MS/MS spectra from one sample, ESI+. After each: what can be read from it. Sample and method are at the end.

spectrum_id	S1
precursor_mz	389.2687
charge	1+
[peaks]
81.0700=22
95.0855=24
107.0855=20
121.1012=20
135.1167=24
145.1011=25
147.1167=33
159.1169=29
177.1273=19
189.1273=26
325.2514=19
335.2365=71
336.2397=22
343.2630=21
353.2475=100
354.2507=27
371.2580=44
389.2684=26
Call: Ion formula C24H37O4+; adduct and structure open. (p = 1.00). RT 4.2 min.
Annotated peaks: 81.0700 C6H9+ | 95.0855 C7H11+ | 107.0855 C8H11+ | 135.1167 C10H15+ | 145.1011 C11H13+ | 147.1167 C11H15+ | 159.1169 C12H15+ | 177.1273 C12H17O+ | 189.1273 C13H17O+ | 325.2514 C23H33O+ (loss of CH2O2 + H2O) | 335.2365 C24H31O+ (loss of 3 H2O) | 343.2630 C23H35O2+ (loss of CH2O2) | 353.2475 C24H33O2+ (loss of 2 H2O) | 371.2580 C24H35O3+ (loss of H2O) | 389.2684 C24H37O4+ (precursor)

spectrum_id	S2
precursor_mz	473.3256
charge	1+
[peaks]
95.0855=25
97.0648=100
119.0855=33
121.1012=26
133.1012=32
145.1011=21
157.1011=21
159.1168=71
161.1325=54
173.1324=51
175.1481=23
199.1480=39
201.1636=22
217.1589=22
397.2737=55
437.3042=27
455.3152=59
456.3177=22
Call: Ion formula C29H45O5+; adduct and structure open. (p = 1.00). RT 4.2 min.
Annotated peaks: 95.0855 C7H11+ | 97.0648 C6H9O+ | 119.0855 C9H11+ | 145.1011 C11H13+ | 157.1011 C12H13+ | 159.1168 C12H15+ | 161.1325 C12H17+ | 173.1324 C13H17+ | 175.1481 C13H19+ | 199.1480 C15H19+ | 201.1636 C15H21+ | 217.1589 C15H21O+ | 397.2737 C26H37O3+ (loss of C3H8O2) | 437.3042 C29H41O3+ (loss of 2 H2O) | 455.3152 C29H43O4+ (loss of H2O)

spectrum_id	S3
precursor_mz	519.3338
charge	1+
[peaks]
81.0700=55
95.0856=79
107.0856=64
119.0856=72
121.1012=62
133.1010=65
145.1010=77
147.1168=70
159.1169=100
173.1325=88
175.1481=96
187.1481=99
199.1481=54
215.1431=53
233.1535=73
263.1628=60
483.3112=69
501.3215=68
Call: Best ion formula, uncertain: C30H47O7+. (p = 0.88). RT 3.7 min.
Annotated peaks: 81.0700 C6H9+ | 95.0856 C7H11+ | 107.0856 C8H11+ | 119.0856 C9H11+ | 145.1010 C11H13+ | 147.1168 C11H15+ | 159.1169 C12H15+ | 173.1325 C13H17+ | 175.1481 C13H19+ | 187.1481 C14H19+ | 199.1481 C15H19+ | 215.1431 C15H19O+ | 233.1535 C15H21O2+ | 263.1628 C16H23O3+ | 483.3112 C30H43O5+ (loss of 2 H2O) | 501.3215 C30H45O6+ (loss of H2O)

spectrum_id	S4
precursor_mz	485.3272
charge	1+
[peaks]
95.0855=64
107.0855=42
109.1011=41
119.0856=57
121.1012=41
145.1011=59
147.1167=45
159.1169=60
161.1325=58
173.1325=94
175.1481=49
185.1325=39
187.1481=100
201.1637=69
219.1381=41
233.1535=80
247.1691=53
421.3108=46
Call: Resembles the [M+H-H2O]+ spectrum of Asiatic Acid (CC1CCC2(C(=O)O)CCC3(C)C(=CCC4C5(C)CC(O)C(O)C(C)(CO)C5CCC43C)C2C1C, m/z 471.3469); the precursor differs by +O -H2. Ion formula C30H45O5+. Suggests CH2 oxidized to a carbonyl. The link is tentative. RT 4.3 min.
Annotated peaks: 95.0855 C7H11+ | 107.0855 C8H11+ | 109.1011 C8H13+ | 119.0856 C9H11+ | 145.1011 C11H13+ | 147.1167 C11H15+ | 159.1169 C12H15+ | 161.1325 C12H17+ | 173.1325 C13H17+ | 175.1481 C13H19+ | 187.1481 C14H19+ | 201.1637 C15H21+ | 219.1381 C14H19O2+ | 233.1535 C15H21O2+ | 247.1691 C16H23O2+ | 421.3108 C29H41O2+ (loss of CH2O2 + H2O)

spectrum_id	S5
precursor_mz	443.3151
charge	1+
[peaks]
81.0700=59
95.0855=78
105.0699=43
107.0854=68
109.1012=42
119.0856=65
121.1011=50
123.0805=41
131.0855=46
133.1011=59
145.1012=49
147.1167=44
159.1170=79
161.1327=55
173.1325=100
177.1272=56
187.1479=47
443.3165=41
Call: The ion is best explained as C28H43O4+. RT 3.6 min.
Annotated peaks: 81.0700 C6H9+ | 95.0855 C7H11+ | 105.0699 C8H9+ | 107.0854 C8H11+ | 109.1012 C8H13+ | 119.0856 C9H11+ | 123.0805 C8H11O+ | 131.0855 C10H11+ | 145.1012 C11H13+ | 147.1167 C11H15+ | 159.1170 C12H15+ | 161.1327 C12H17+ | 173.1325 C13H17+ | 177.1272 C12H17O+ | 187.1479 C14H19+ | 443.3165 C28H43O4+ (precursor)

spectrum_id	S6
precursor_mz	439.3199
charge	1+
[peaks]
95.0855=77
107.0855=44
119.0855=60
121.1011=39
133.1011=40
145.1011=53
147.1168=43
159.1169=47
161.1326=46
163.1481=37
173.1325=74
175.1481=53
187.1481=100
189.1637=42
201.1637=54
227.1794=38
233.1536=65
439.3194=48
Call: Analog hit: 3-Hydroxy-11-ursen-28,13-olide | CC1CCC23CCC4(C)C5(C)CCC6C(C)(C)C(O)CCC6(C)C5C=CC4(OC2=O)C3C1C | [M+H-H2O]+ | delta +1.9793 | +O -CH2. That gives C29H43O3+. The scaffold is a hypothesis. RT 4.3 min.
Annotated peaks: 95.0855 C7H11+ | 107.0855 C8H11+ | 119.0855 C9H11+ | 145.1011 C11H13+ | 147.1168 C11H15+ | 159.1169 C12H15+ | 161.1326 C12H17+ | 163.1481 C12H19+ | 173.1325 C13H17+ | 175.1481 C13H19+ | 187.1481 C14H19+ | 189.1637 C14H21+ | 201.1637 C15H21+ | 439.3194 C29H43O3+ (precursor)

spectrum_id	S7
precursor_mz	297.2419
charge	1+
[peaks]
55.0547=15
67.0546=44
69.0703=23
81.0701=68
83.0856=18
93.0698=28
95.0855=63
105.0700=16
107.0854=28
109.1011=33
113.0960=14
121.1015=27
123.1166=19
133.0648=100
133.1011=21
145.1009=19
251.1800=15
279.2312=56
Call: Ion formula C18H33O3+; adduct and structure open. (p = 1.00). RT 4.0 min.
Annotated peaks: 55.0547 C4H7+ | 67.0546 C5H7+ | 69.0703 C5H9+ | 81.0701 C6H9+ | 83.0856 C6H11+ | 93.0698 C7H9+ | 95.0855 C7H11+ | 105.0700 C8H9+ | 107.0854 C8H11+ | 109.1011 C8H13+ | 113.0960 C7H13O+ | 123.1166 C9H15+ | 133.0648 C9H9O+ | 145.1009 C11H13+ | 279.2312 C18H31O2+ (loss of H2O)

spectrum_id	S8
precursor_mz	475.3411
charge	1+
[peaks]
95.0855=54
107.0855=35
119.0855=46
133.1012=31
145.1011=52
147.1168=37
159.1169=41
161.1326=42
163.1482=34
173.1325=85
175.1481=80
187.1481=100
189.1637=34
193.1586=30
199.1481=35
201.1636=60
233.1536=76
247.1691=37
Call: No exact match. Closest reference: ilexgeninA, CC1CCC2(C(=O)O)CCC3(C)C(=CCC4C5(C)CCC(O)C(C)(C(=O)O)C5CCC43C)C2C1(C)O ([M+H]+ 503.3367), shifted by -27.9949 (-CO). Likely C29H46O5, observed as [M+H]+. The scaffold is a hypothesis. RT 4.3 min.
Annotated peaks: 95.0855 C7H11+ | 107.0855 C8H11+ | 119.0855 C9H11+ | 145.1011 C11H13+ | 147.1168 C11H15+ | 159.1169 C12H15+ | 161.1326 C12H17+ | 163.1482 C12H19+ | 173.1325 C13H17+ | 175.1481 C13H19+ | 187.1481 C14H19+ | 189.1637 C14H21+ | 193.1586 C13H21O+ | 199.1481 C15H19+ | 201.1636 C15H21+ | 247.1691 C16H23O2+

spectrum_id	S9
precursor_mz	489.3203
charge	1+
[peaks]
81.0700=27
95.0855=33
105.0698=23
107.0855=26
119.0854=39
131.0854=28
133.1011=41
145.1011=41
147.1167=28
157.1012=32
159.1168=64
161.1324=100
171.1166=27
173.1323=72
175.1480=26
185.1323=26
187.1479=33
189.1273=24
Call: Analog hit: Arjungenin | CC1(C)CCC2(C(=O)O)CCC3(C)C(=CCC4C5(C)CC(O)C(O)C(C)(CO)C5CCC43C)C2C1O | [M+H-H2O]+ | delta +1.9793 | +O -CH2. That gives C29H45O6+. Treat the relationship as a lead only. RT 3.6 min.
Annotated peaks: 95.0855 C7H11+ | 105.0698 C8H9+ | 119.0854 C9H11+ | 131.0854 C10H11+ | 145.1011 C11H13+ | 147.1167 C11H15+ | 157.1012 C12H13+ | 159.1168 C12H15+ | 161.1324 C12H17+ | 171.1166 C13H15+ | 173.1323 C13H17+ | 175.1480 C13H19+ | 185.1323 C14H17+ | 187.1479 C14H19+ | 189.1273 C13H17O+

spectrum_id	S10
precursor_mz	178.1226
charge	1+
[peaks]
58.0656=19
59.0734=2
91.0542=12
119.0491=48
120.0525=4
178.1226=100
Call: Ion formula C11H16NO+; adduct and structure open. Likely class: Benzene and substituted derivatives. (p = 1.00). RT 4.1 min.
Annotated peaks: 58.0656 C3H8N+ | 91.0542 C7H7+ (loss of C4H9NO) | 119.0491 C8H7O+ (loss of C3H9N) | 178.1226 C11H16NO+ (precursor)
Candidates for C11H16NO [M]+, with the chance of each: (3-formylphenyl)methyl-trimethylazanium, C[N+](C)(C)Cc1cccc(C=O)c1 34% | (2-formylphenyl)methyl-trimethylazanium, C[N+](C)(C)Cc1ccccc1C=O 27% | trimethyl(phenacyl)azanium, C[N+](C)(C)CC(=O)c1ccccc1 16% | (4-formylphenyl)methyl-trimethylazanium, C[N+](C)(C)Cc1ccc(C=O)cc1 4% | other 19%

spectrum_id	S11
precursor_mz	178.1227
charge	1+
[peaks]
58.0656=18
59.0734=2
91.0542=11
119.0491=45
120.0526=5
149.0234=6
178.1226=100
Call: Ion formula C11H16NO+; adduct and structure open. (p = 1.00). RT 4.3 min.
Annotated peaks: 58.0656 C3H8N+ | 91.0542 C7H7+ (loss of C4H9NO) | 119.0491 C8H7O+ (loss of C3H9N) | 178.1226 C11H16NO+ (precursor)
Candidates for C11H16NO [M]+, with the chance of each: (3-formylphenyl)methyl-trimethylazanium, C[N+](C)(C)Cc1cccc(C=O)c1 34% | (2-formylphenyl)methyl-trimethylazanium, C[N+](C)(C)Cc1ccccc1C=O 27% | trimethyl(phenacyl)azanium, C[N+](C)(C)CC(=O)c1ccccc1 16% | (4-formylphenyl)methyl-trimethylazanium, C[N+](C)(C)Cc1ccc(C=O)cc1 4% | other 19%

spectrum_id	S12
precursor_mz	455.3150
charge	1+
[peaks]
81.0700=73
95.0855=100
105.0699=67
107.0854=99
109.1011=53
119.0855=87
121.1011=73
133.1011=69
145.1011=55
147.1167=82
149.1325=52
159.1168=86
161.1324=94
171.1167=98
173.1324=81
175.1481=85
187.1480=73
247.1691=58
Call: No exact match. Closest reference: Asiatic Acid, CC1CCC2(C(=O)O)CCC3(C)C(=CCC4C5(C)CC(O)C(O)C(C)(CO)C5CCC43C)C2C1C ([M+H-H2O]+ 471.3469), shifted by -16.0313 (-CH4). That gives C29H43O4+. The formula is firmer than the structure. RT 4.2 min.
Annotated peaks: 81.0700 C6H9+ | 95.0855 C7H11+ | 105.0699 C8H9+ | 107.0854 C8H11+ | 109.1011 C8H13+ | 119.0855 C9H11+ | 145.1011 C11H13+ | 147.1167 C11H15+ | 149.1325 C11H17+ | 159.1168 C12H15+ | 161.1324 C12H17+ | 171.1167 C13H15+ | 173.1324 C13H17+ | 175.1481 C13H19+ | 187.1480 C14H19+ | 247.1691 C16H23O2+

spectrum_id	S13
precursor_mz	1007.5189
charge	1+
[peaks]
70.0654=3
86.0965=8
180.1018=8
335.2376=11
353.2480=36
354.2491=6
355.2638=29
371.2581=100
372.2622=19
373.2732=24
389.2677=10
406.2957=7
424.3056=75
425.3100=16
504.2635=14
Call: Unassigned. RT 3.6 min.

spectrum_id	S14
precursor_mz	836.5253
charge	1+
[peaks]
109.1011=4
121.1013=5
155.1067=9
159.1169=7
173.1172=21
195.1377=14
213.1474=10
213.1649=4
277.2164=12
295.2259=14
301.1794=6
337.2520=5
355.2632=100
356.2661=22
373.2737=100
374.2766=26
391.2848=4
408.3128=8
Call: No annotation. RT 3.8 min.

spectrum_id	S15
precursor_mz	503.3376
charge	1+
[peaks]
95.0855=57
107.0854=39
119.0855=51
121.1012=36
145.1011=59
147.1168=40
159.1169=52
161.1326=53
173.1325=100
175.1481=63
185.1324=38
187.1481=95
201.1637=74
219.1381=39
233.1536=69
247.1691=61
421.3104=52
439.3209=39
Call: Level 3: C30H46O6 | [M+H]+ | ilexgeninA or isomer | CC1CCC2(C(=O)O)CCC3(C)C(=CCC4C5(C)CCC(O)C(C)(C(=O)O)C5CCC43C)C2C1(C)O. RT 4.3 min.
Annotated peaks: 95.0855 C7H11+ | 107.0854 C8H11+ | 119.0855 C9H11+ | 145.1011 C11H13+ | 147.1168 C11H15+ | 159.1169 C12H15+ | 161.1326 C12H17+ | 173.1325 C13H17+ | 175.1481 C13H19+ | 185.1324 C14H17+ | 187.1481 C14H19+ | 201.1637 C15H21+ | 219.1381 C14H19O2+ | 247.1691 C16H23O2+ | 421.3104 C29H41O2+ (loss of CH6O4) | 439.3209 C29H43O3+ (loss of CH2O2 + H2O)

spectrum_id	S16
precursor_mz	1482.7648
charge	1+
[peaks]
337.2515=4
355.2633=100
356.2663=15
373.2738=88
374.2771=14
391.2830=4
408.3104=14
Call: No annotation. RT 3.7 min.

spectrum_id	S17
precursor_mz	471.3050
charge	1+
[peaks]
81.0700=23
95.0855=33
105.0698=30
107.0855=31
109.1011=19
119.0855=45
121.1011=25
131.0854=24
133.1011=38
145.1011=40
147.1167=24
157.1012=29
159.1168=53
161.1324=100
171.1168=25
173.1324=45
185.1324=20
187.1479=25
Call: Level 4: C27H44O5 | [M+Na]+. RT 3.5 min.
Annotated peaks: 81.0700 C6H9+ | 95.0855 C7H11+ | 105.0698 C8H9+ | 107.0855 C8H11+ | 109.1011 C8H13+ | 119.0855 C9H11+ | 131.0854 C10H11+ | 145.1011 C11H13+ | 147.1167 C11H15+ | 157.1012 C12H13+ | 159.1168 C12H15+ | 161.1324 C12H17+ | 171.1168 C13H15+ | 173.1324 C13H17+ | 185.1324 C14H17+ | 187.1479 C14H19+

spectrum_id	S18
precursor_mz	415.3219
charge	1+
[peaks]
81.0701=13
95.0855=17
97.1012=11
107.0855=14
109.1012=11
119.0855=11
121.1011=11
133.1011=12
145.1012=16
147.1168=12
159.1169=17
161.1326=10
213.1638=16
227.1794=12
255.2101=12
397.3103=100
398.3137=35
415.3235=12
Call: Ion formula C27H43O3+; adduct and structure open. Likely class: Steroids and steroid derivatives. (p = 1.00). RT 4.3 min.
Annotated peaks: 81.0701 C6H9+ | 95.0855 C7H11+ | 97.1012 C7H13+ | 107.0855 C8H11+ | 109.1012 C8H13+ | 119.0855 C9H11+ | 145.1012 C11H13+ | 147.1168 C11H15+ | 159.1169 C12H15+ | 161.1326 C12H17+ | 213.1638 C16H21+ | 227.1794 C17H23+ | 255.2101 C19H27+ | 397.3103 C27H41O2+ (loss of H2O) | 415.3235 C27H43O3+ (precursor)

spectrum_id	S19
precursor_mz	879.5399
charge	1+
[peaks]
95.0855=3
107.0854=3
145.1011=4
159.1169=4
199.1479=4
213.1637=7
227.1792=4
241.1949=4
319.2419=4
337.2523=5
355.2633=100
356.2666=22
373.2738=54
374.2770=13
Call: Unassigned. RT 3.7 min.

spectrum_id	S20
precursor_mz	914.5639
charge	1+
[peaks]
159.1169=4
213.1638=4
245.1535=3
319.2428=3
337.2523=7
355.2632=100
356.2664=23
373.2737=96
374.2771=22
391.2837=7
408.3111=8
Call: Not annotated. RT 3.7 min.

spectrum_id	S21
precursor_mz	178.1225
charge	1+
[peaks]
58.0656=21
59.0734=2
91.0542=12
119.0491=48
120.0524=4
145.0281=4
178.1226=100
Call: Ion formula C11H16NO+; adduct and structure open. Likely class: Benzene and substituted derivatives. (p = 1.00). RT 3.5 min.
Annotated peaks: 58.0656 C3H8N+ | 91.0542 C7H7+ (loss of C4H9NO) | 119.0491 C8H7O+ (loss of C3H9N) | 178.1226 C11H16NO+ (precursor)
Candidates for C11H16NO [M]+, with the chance of each: (3-formylphenyl)methyl-trimethylazanium, C[N+](C)(C)Cc1cccc(C=O)c1 34% | (2-formylphenyl)methyl-trimethylazanium, C[N+](C)(C)Cc1ccccc1C=O 27% | trimethyl(phenacyl)azanium, C[N+](C)(C)CC(=O)c1ccccc1 16% | (4-formylphenyl)methyl-trimethylazanium, C[N+](C)(C)Cc1ccc(C=O)cc1 4% | other 19%

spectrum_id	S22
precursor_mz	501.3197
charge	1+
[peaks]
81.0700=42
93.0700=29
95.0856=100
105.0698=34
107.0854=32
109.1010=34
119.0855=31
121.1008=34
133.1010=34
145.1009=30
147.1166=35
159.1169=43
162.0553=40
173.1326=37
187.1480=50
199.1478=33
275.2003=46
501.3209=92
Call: Ion formula C30H45O6+; adduct and structure open. (p = 1.00). RT 4.2 min.
Annotated peaks: 81.0700 C6H9+ | 93.0700 C7H9+ | 95.0856 C7H11+ | 105.0698 C8H9+ | 107.0854 C8H11+ | 109.1010 C8H13+ | 119.0855 C9H11+ | 145.1009 C11H13+ | 147.1166 C11H15+ | 159.1169 C12H15+ | 173.1326 C13H17+ | 187.1480 C14H19+ | 199.1478 C15H19+ | 275.2003 C18H27O2+ | 501.3209 C30H45O6+ (precursor)

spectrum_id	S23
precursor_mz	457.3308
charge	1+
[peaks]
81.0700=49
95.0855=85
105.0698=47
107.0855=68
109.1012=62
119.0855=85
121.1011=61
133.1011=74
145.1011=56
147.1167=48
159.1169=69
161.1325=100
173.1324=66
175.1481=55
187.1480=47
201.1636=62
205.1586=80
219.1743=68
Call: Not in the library, but it fragments like 3-Hydroxy-11-ursen-28,13-olide (CC1CCC23CCC4(C)C5(C)CCC6C(C)(C)C(O)CCC6(C)C5C=CC4(OC2=O)C3C1C) offset by +1.9793 = +O -CH2. That gives C29H44O4 ([M+H]+). The formula is firmer than the structure. RT 4.0 min.
Annotated peaks: 81.0700 C6H9+ | 95.0855 C7H11+ | 105.0698 C8H9+ | 107.0855 C8H11+ | 109.1012 C8H13+ | 119.0855 C9H11+ | 145.1011 C11H13+ | 147.1167 C11H15+ | 159.1169 C12H15+ | 161.1325 C12H17+ | 173.1324 C13H17+ | 175.1481 C13H19+ | 187.1480 C14H19+ | 201.1636 C15H21+ | 205.1586 C14H21O+

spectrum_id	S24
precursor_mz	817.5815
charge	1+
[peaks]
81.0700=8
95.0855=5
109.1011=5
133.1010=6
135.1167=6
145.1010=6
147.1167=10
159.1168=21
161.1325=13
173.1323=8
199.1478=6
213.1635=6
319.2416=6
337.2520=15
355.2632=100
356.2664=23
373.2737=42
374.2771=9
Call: Ion formula C48H81O10+; adduct and structure open. (p = 1.00). RT 3.9 min.
Annotated peaks: 81.0700 C6H9+ | 95.0855 C7H11+ | 109.1011 C8H13+ | 135.1167 C10H15+ | 145.1010 C11H13+ | 147.1167 C11H15+ | 159.1168 C12H15+ | 161.1325 C12H17+ | 173.1323 C13H17+ | 199.1478 C15H19+ | 213.1635 C16H21+ | 319.2416 C24H31+ | 337.2520 C24H33O+ | 355.2632 C24H35O2+ | 373.2737 C24H37O3+
Candidates for C24H40O5 [2M+H]+, with the chance of each: Muricholic acid, CC(CCC(=O)O)C1CCC2C3C(O)C(O)C4CC(O)CCC4(C)C3CCC12C 30% | other 70%

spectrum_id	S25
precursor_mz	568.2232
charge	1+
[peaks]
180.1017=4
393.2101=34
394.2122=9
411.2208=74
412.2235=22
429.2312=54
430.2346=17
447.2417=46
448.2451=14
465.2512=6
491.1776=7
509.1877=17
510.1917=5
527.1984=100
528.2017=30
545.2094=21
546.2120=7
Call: Not annotated. RT 3.6 min.

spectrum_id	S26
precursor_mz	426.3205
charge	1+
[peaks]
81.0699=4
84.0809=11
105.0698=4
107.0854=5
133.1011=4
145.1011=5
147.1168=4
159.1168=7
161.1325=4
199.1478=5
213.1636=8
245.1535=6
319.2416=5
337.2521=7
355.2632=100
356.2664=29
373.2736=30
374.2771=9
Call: Ion formula C24H44NO5+; adduct and structure open. (p = 1.00). RT 3.7 min.
Annotated peaks: 107.0854 C8H11+ | 145.1011 C11H13+ | 147.1168 C11H15+ | 159.1168 C12H15+ | 199.1478 C15H19+ | 213.1636 C16H21+ | 337.2521 C24H33O+ (loss of H11NO4) | 355.2632 C24H35O2+ (loss of H9NO3) | 373.2736 C24H37O3+ (loss of 2 H2O + NH3)

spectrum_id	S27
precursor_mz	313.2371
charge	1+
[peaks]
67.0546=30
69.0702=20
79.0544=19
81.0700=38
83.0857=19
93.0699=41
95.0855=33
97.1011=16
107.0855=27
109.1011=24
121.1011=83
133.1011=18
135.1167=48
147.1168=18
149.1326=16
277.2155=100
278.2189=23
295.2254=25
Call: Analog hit: FA 18:2;O3 | [M+H-H2O]+ | delta +2.0157 | +H2. That gives C18H33O4+. Probably two more hydrogens (a reduced form); the site is not known. The formula is firmer than the structure. RT 4.4 min.
Annotated peaks: 67.0546 C5H7+ | 69.0702 C5H9+ | 79.0544 C6H7+ | 81.0700 C6H9+ | 83.0857 C6H11+ | 93.0699 C7H9+ | 95.0855 C7H11+ | 97.1011 C7H13+ | 107.0855 C8H11+ | 109.1011 C8H13+ | 135.1167 C10H15+ | 147.1168 C11H15+ | 149.1326 C11H17+ | 277.2155 C18H29O2+ (loss of 2 H2O) | 295.2254 C18H31O3+ (loss of H2O)

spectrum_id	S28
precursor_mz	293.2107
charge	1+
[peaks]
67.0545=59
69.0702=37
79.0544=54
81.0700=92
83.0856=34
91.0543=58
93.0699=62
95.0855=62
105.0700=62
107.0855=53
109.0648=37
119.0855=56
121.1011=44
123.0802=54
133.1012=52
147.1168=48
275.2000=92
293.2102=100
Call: Ion formula C18H29O3+; adduct and structure open. (p = 1.00). RT 4.3 min.
Annotated peaks: 67.0545 C5H7+ | 69.0702 C5H9+ | 79.0544 C6H7+ | 81.0700 C6H9+ | 83.0856 C6H11+ | 91.0543 C7H7+ | 93.0699 C7H9+ | 95.0855 C7H11+ | 105.0700 C8H9+ | 107.0855 C8H11+ | 109.0648 C7H9O+ | 119.0855 C9H11+ | 123.0802 C8H11O+ | 147.1168 C11H15+ | 275.2000 C18H27O2+ (loss of H2O) | 293.2102 C18H29O3+ (precursor)

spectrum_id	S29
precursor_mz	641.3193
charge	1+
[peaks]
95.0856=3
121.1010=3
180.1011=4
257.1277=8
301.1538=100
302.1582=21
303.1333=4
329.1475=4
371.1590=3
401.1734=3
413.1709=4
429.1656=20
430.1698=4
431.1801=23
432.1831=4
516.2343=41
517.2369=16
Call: Not annotated. RT 4.3 min.

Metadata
Source: Mus musculus
MS platform: Q Exactive
Preparation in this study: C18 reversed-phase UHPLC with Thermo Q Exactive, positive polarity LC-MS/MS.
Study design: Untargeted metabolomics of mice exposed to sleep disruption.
Treatment: sleep disruption (group not specified)
Method: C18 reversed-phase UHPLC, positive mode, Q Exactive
Strain: C57BL/6N
Project: ONR MouseStudy
Tags: Sleep disruption
